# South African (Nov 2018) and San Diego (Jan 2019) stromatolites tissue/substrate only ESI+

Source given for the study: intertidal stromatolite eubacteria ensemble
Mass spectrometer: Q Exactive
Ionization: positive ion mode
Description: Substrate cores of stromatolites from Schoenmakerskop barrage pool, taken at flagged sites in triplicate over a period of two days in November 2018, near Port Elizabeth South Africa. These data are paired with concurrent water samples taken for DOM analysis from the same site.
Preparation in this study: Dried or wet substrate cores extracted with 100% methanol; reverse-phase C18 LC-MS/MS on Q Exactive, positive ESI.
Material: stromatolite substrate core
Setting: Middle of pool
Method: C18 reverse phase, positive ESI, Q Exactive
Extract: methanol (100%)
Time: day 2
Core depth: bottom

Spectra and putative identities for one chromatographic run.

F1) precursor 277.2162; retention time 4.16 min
93.0699 40 C7H9+
95.0856 32 C7H11+
107.0855 46 C8H11+
121.1013 30 C9H13+
135.1168 31 C10H15+
147.1168 26 C11H15+
149.1324 33 C11H17+
235.1698 31 C15H23O2+ loss of C3H6
259.2056 24 C18H27O+ loss of H2O
277.2161 100 precursor
What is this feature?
The ion is C18H29O2+. Class: Prenol lipids. (p = 1.00)

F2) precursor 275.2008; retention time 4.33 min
95.0856 25 C7H11+
105.0699 33 C8H9+
119.0857 29 C9H11+
131.0859 28 C10H11+
133.1012 36 C10H13+
145.1014 26 C11H13+
147.1172 24 C11H15+
159.1169 25 C12H15+
173.1322 36 C13H17+
275.2002 100 precursor
What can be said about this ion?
The ion is C18H27O2+. Class: Prenol lipids. (p = 1.00)

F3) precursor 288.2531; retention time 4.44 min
85.1013 1
88.0757 50 C4H10NO+
95.0855 2
106.0862 100 C4H12NO2+
109.1013 1
227.2004 24 C14H27O2+ loss of C2H7NO
270.2426 4 C16H32NO2+ loss of H2O
288.2531 15 precursor
What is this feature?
Lauryl diethanolamide, CCCCCCCCCCCC(=O)N(CCO)CCO or a close isomer (C16H33NO3, [M+H]+). Class: Fatty Acyls. (p = 0.99).
Candidates for C16H33NO3 [M+H]+, with the chance of each: Lauryl diethanolamide, CCCCCCCCCCCC(=O)N(CCO)CCO, p=0.16; something else, p=0.84

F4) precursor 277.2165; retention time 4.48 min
93.0699 12 C7H9+
95.0855 16 C7H11+
107.0855 14 C8H11+
109.1012 9 C8H13+
121.1012 20 C9H13+
133.1011 10 C10H13+
135.1168 10 C10H15+
137.0961 12 C9H13O+
139.1116 100 C9H15O+
277.2159 25 precursor
What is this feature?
The ion is C18H29O2+. (p = 1.00)

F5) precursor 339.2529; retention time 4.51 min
95.0855 14 C7H11+
123.0802 14 C8H11O+
151.1117 11 C10H15O+
179.1425 19 C12H19O+
265.1795 16 C16H25O3+ loss of C4H10O
265.2527 11
275.2366 18 C19H31O+ loss of CH2O2 + H2O
303.2318 43 C20H31O2+ loss of 2 H2O
321.2420 100 C20H33O3+ loss of H2O
339.2505 28 precursor
What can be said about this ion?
Level 3: related to FA 18:2;O, with +C2H2O (+42.0106 Da). So [M+H]+ of C20H34O4. The link is tentative.

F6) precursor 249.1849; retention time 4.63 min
81.0700 18 C6H9+
111.0442 13 C6H7O2+
121.1015 17 C9H13+
133.0653 10 C9H9O+
137.0596 100 C8H9O2+
147.1169 16 C11H15+
161.0958 12 C11H13O+ loss of C5H12O
203.1793 13 C15H23+ loss of CH2O2
231.1745 19 C16H23O+ loss of H2O
249.1867 25 precursor
What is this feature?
The ion is C16H25O2+. (p = 0.99)

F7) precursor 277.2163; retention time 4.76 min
79.0544 51 C6H7+
81.0700 38 C6H9+
93.0698 100 C7H9+
95.0854 34 C7H11+
107.0855 65 C8H11+
109.1015 19 C8H13+
121.1011 76 C9H13+
135.1166 70 C10H15+
149.1324 32 C11H17+
277.2155 82 precursor
What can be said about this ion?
The ion is C18H29O2+. (p = 1.00)

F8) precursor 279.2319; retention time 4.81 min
80.9480 20
81.0700 94 C6H9+
95.0855 100 C7H11+
107.0855 10 C8H11+
109.1010 32 C8H13+
123.1167 22 C9H15+
137.1323 15 C10H17+
173.1327 13
219.0567 13
279.2324 27 precursor
Which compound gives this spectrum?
The ion is C18H31O2+. Class: Fatty Acyls. (p = 1.00)

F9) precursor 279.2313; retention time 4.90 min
80.9480 14
81.0700 100 C6H9+
93.0698 13 C7H9+
95.0854 99 C7H11+
107.0853 12 C8H11+
109.1012 87 C8H13+
123.1166 39 C9H15+
137.1323 14 C10H17+
261.2208 10 C18H29O+ loss of H2O
279.2317 66 precursor
Identity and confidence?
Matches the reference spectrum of FA 18:3: C18H30O2, ion [M+H]+. Compound class: fatty acid.

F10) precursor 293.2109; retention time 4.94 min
79.0544 37 C6H7+
81.0701 67 C6H9+
93.0699 32 C7H9+
95.0853 30 C7H11+
97.0648 55 C6H9O+
107.0854 43 C8H11+
109.0646 32 C7H9O+
119.0853 32 C9H11+
149.0959 52 C10H13O+
275.2006 100 C18H27O2+ loss of H2O
Identity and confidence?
The ion is C18H29O3+. Class: Fatty Acyls. (p = 1.00)

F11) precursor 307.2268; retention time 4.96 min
81.0701 8 C6H9+
95.0854 7 C7H11+
107.0856 7 C8H11+
109.0645 29 C7H9O+
119.0855 5 C9H11+
165.1279 12 C11H17O+
173.1326 6 C13H17+
251.1635 18 C15H23O3+ loss of C4H8
289.2162 10 C19H29O2+ loss of H2O
307.2253 100 precursor
What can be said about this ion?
The ion is C19H31O3+. (p = 1.00)

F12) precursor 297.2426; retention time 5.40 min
81.0700 79 C6H9+
93.0699 32 C7H9+
95.0854 77 C7H11+
107.0853 22 C8H11+
109.1010 51 C8H13+
121.1010 38 C9H13+
123.1166 36 C9H15+
135.1165 19 C10H15+
261.2210 63 C18H29O+ loss of 2 H2O
279.2316 100 C18H31O2+ loss of H2O
Which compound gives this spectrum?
The ion is C18H33O3+. (p = 1.00)

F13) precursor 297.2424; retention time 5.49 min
79.0543 20 C6H7+
81.0700 90 C6H9+
93.0698 25 C7H9+
95.0854 100 C7H11+
109.1010 61 C8H13+
121.1011 38 C9H13+
123.1166 22 C9H15+
125.0959 34 C8H13O+
135.1166 25 C10H15+
279.2314 93 C18H31O2+ loss of H2O
Identity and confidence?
The ion is C18H33O3+. (p = 1.00)

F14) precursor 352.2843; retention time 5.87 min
81.0185 35
81.0701 15 C6H9+
95.0855 17 C7H11+
114.0548 16 C5H8NO2+
173.9886 14
182.1176 16 C10H16NO2+
184.1329 49 C10H18NO2+
194.1149 21
196.1329 21 C11H18NO2+
320.2583 100 C20H34NO2+ loss of CH4O
What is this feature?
The ion is C21H38NO3+. (p = 0.99)

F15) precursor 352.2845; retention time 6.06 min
87.9770 12
110.0596 10 C6H8NO+
140.0705 46 C7H10NO2+
182.1176 9 C10H16NO2+
196.1331 15 C11H18NO2+
210.1476 16
264.1968 16 C16H26NO2+ loss of C5H12O
302.2486 10 C20H32NO+ loss of CH6O2
334.2737 100 C21H36NO2+ loss of H2O
352.2860 9 precursor
Annotation?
C21H38NO3+; most likely C21H37NO3 as [M+H]+. No structure assigned. (p = 0.96).
Candidates for C21H37NO3 [M+H]+, with the chance of each: CC(C)CCC(C)CCCCCCCCC(O)=C1C(=O)CN(C)C1=O, p=0.13; CCC(C)C(O)=C1C(=N)C(CCC(C)C)C(C(O)CCC(C)C)C1=O, p=0.05; melophlin Q, CC(C)CCCCCCCCCCCC(O)=C1C(=O)C(C)N(C)C1=O, p=0.04; something else, p=0.78

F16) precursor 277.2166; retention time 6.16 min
79.0544 53 C6H7+
81.0700 29 C6H9+
93.0699 100 C7H9+
95.0855 27 C7H11+
107.0855 49 C8H11+
109.1012 18 C8H13+
121.1010 48 C9H13+
135.1168 71 C10H15+
149.1324 24 C11H17+
277.2159 50 precursor
What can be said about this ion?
The ion is C18H29O2+. (p = 1.00)

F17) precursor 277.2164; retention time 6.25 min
79.0543 60 C6H7+
81.0700 31 C6H9+
91.0541 19 C7H7+
93.0698 100 C7H9+
95.0856 28 C7H11+
107.0854 62 C8H11+
121.1010 70 C9H13+
135.1166 88 C10H15+
149.1322 27 C11H17+
277.2161 57 precursor
What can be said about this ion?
The ion is C18H29O2+. (p = 1.00)

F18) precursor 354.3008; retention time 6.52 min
112.0391 7 C5H6NO2+
126.0552 7 C6H8NO2+
140.0706 12 C7H10NO2+
168.1012 6 C9H14NO2+
182.1173 15 C10H16NO2+
196.1330 11 C11H18NO2+
252.1953 10 C15H26NO2+
266.2107 15 C16H28NO2+ loss of C5H12O
322.2740 100 C20H36NO2+ loss of CH4O
336.2898 45 C21H38NO2+ loss of H2O
Which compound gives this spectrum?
C21H40NO3+; most likely C21H39NO3 as [M+H]+. No structure assigned. (p = 0.96)

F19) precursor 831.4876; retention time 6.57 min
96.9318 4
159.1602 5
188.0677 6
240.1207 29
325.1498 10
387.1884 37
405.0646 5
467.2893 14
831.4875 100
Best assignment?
Unassigned.

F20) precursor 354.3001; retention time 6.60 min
95.0860 3
110.0600 10 C6H8NO+
126.0551 5 C6H8NO2+
140.0706 34 C7H10NO2+
182.1178 6 C10H16NO2+
196.1333 11 C11H18NO2+
238.2167 3
266.2110 20 C16H28NO2+ loss of C5H12O
280.2276 4 C17H30NO2+ loss of C4H10O
336.2898 100 C21H38NO2+ loss of H2O
Best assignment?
C21H40NO3+; most likely C21H39NO3 as [M+H]+. No structure assigned. (p = 0.98).
Candidates for C21H39NO3 [M+H]+, with the chance of each: 3-hexadecan-3-yl-1-(hydroxymethyl)pyrrolidine-2,5-dione, CCCCCCCCCCCCCC(CC)C1CC(=O)N(CO)C1=O, p=0.07; 3-hexadecan-2-yl-1-(hydroxymethyl)pyrrolidine-2,5-dione, CCCCCCCCCCCCCCC(C)C1CC(=O)N(CO)C1=O, p=0.05; something else, p=0.88
